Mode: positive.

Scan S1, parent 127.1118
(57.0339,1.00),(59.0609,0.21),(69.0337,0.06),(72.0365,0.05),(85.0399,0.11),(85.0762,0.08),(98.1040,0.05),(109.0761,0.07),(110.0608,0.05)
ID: Likely formula C8H14O ([M+H]+, ion C8H15O+). Confidence 0.96. Eluted at 967 s.
Assigned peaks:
- 57.0339 = C3H5O+
- 69.0337 = C4H5O+
Structure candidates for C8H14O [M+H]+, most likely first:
- octenal, CCCCCC=CC=O, p=23%
- 5-methylhept-4-en-3-one, CCC(=O)C=C(C)CC, p=7%
- something else, p=70%

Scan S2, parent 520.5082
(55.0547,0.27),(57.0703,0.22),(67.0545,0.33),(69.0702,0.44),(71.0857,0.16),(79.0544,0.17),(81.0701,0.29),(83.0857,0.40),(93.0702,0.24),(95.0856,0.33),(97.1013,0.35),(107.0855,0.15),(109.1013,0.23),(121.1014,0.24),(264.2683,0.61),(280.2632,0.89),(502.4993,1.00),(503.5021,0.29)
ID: ceramide; Cer 18:1;O2/16:0; C34H67NO3; [M+H-H2O]+. Eluted at 953 s.
Assigned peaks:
- 55.0547 = C4H7+
- 57.0703 = C4H9+
- 67.0545 = C5H7+
- 69.0702 = C5H9+
- 71.0857 = C5H11+
- 79.0544 = C6H7+
- 81.0701 = C6H9+
- 83.0857 = C6H11+
- 93.0702 = C7H9+
- 95.0856 = C7H11+
- 97.1013 = C7H13+
- 107.0855 = C8H11+
- 109.1013 = C8H13+
- 121.1014 = C9H13+
- 264.2683 = C18H34N+
- 280.2632 = C18H34NO+
- 502.4993 = C34H64NO+

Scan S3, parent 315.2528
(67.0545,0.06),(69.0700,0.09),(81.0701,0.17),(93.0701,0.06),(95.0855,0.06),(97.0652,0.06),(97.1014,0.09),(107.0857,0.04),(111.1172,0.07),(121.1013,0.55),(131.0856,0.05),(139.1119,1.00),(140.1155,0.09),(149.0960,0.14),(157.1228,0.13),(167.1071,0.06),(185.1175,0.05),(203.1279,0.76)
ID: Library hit: Dibutyl sebacate; C18H34O4; [M+H]+; CCCCOC(=O)CCCCCCCCC(=O)OCCCC. Eluted at 962 s.
Assigned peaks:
- 67.0545 = C5H7+
- 69.0700 = C5H9+
- 81.0701 = C6H9+
- 93.0701 = C7H9+
- 95.0855 = C7H11+
- 97.0652 = C6H9O+
- 97.1014 = C7H13+
- 107.0857 = C8H11+
- 111.1172 = C8H15+
- 121.1013 = C9H13+
- 131.0856 = C10H11+
- 139.1119 = C9H15O+
- 149.0960 = C10H13O+
- 157.1228 = C9H17O2+ (piece *CCCCC(=O)OCCCC)
- 167.1071 = C10H15O2+
- 185.1175 = C10H17O3+
- 203.1279 = C10H19O4+

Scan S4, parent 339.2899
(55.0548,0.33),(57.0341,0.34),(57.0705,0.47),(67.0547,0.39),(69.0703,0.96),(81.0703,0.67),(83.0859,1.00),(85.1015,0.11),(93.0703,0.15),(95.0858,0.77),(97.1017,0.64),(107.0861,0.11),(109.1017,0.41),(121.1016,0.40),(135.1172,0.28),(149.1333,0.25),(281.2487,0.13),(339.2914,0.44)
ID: Likely formula C21H40O4 ([M+H-H2O]+, ion C21H39O3+). Likely class: Glycerolipids. Confidence 0.98. Eluted at 955 s.
Assigned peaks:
- 55.0548 = C4H7+
- 57.0341 = C3H5O+
- 57.0705 = C4H9+
- 67.0547 = C5H7+
- 69.0703 = C5H9+
- 81.0703 = C6H9+
- 83.0859 = C6H11+
- 85.1015 = C6H13+
- 93.0703 = C7H9+
- 95.0858 = C7H11+
- 97.1017 = C7H13+
- 107.0861 = C8H11+
- 109.1017 = C8H13+
- 121.1016 = C9H13+
- 135.1172 = C10H15+
- 149.1333 = C11H17+
- 281.2487 = C18H33O2+
- 339.2914 = precursor

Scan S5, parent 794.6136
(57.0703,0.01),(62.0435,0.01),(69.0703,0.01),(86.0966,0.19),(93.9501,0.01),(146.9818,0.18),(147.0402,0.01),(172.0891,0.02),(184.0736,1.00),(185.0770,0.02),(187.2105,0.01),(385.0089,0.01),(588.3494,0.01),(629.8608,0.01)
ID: No confident match or formula. Eluted at 941 s.

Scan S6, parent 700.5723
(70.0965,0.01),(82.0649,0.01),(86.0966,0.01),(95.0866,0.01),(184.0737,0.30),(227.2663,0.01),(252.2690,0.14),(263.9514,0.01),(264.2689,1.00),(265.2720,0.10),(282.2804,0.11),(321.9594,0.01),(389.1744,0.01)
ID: [M+H]+ of HexCer 18:1;O2/16:0, C40H77NO8 (rule-based lipid annotation). Eluted at 941 s.
Assigned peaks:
- 252.2690 = C17H34N+
- 264.2689 = C18H34N+
- 282.2804 = C18H36NO+

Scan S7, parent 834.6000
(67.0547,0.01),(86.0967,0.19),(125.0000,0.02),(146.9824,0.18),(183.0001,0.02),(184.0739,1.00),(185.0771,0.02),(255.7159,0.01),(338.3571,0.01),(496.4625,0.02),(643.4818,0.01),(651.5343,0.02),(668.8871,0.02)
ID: [M+H]+ of PC 40:6, C48H84NO8P. Confidence 0.95. Eluted at 964 s.
Assigned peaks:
- 86.0967 = C5H12N+
- 184.0739 = C5H15NO4P+

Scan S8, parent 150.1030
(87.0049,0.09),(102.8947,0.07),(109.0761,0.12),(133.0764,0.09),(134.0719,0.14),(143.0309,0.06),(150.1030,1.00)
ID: Ion formula C8H12N3+; adduct and structure open. Confidence 0.92. Eluted at 956 s.
Assigned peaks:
- 109.0761 = C6H9N2+
- 133.0764 = C8H9N2+
- 134.0719 = C7H8N3+
- 150.1030 = precursor

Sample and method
Run type: pooled QC
Method: positive mode, data-dependent MS2, Q Exactive
Title: Metabolomics Workbench ST000288 - GNPS - Metabolomic profiling of AML Cell Lines
Keywords: Metabolomics Workbench, ST000288, In vitro study
